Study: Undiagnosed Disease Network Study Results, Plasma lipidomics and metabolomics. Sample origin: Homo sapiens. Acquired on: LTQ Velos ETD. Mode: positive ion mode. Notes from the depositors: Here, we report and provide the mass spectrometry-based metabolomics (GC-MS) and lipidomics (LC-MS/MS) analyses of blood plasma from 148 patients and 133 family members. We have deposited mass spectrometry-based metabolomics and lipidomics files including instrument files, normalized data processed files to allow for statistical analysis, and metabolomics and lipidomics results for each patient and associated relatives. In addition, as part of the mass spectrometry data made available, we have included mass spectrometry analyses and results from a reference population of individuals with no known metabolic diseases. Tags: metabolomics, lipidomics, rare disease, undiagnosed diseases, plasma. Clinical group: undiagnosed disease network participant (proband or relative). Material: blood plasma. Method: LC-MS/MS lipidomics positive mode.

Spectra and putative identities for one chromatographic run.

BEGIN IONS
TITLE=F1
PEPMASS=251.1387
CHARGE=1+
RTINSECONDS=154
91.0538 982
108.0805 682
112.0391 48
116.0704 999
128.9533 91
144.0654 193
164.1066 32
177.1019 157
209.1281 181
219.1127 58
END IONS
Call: Neutral losses: C2H2O (ketene) to 209.1281, C3H6O2 (methyl acetate or propionic acid) to 177.1019. Characteristic ions: 91.0538 benzyl/tropylium. Neutral formula C13H18N2O3 ([M+H]+); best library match Lacosamide, SMILES c1ccccc1CNC(=O)C(COC)NC(C)=O.

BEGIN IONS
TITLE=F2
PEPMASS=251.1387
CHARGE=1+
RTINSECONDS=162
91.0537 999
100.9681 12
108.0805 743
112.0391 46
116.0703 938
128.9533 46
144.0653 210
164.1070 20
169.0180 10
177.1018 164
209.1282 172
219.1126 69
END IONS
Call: Neutral losses: C2H2O (ketene) to 209.1282, C3H6O2 (methyl acetate or propionic acid) to 177.1018. Diagnostic: 91.0537 benzyl/tropylium. Level 2: Lacosamide | C13H18N2O3 | [M+H]+ | COCC(NC(C)=O)C(=O)NCc1ccccc1

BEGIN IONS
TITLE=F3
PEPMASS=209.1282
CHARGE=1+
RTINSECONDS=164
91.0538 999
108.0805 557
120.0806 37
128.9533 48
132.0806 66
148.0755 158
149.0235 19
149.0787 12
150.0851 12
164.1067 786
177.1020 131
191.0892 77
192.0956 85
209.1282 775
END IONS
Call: Peaks explained: 164.1067 C10H14NO+, 148.0755 C9H10NO+, 108.0805 C7H10N+, 91.0538 C7H7+. Ion formula C11H17N2O2+; adduct and structure open.

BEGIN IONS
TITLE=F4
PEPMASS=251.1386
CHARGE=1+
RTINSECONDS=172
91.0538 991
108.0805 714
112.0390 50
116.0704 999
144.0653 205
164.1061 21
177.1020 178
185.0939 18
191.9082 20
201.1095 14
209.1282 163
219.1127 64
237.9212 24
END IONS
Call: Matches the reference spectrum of Lacosamide. Formula C13H18N2O3, ion [M+H]+, structure COCC(NC(C)=O)C(=O)NCc1ccccc1.

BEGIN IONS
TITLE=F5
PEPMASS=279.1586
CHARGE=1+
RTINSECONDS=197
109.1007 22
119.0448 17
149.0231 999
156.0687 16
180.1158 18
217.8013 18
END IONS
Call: Likely formula C16H22O4 ([M+H]+, ion C16H23O4+).
Structure candidates for C16H22O4 [M+H]+, most likely first: Dibutyl phthalate, CCCCOC(=O)c1ccccc1C(=O)OCCCC 30%; Diisobutyl phthalate, CC(C)COC(=O)c1ccccc1C(=O)OCC(C)C 7%; Octyl hydrogen phthalate, CCCCCCCCOC(=O)c1ccccc1C(=O)O 5%; other 58%
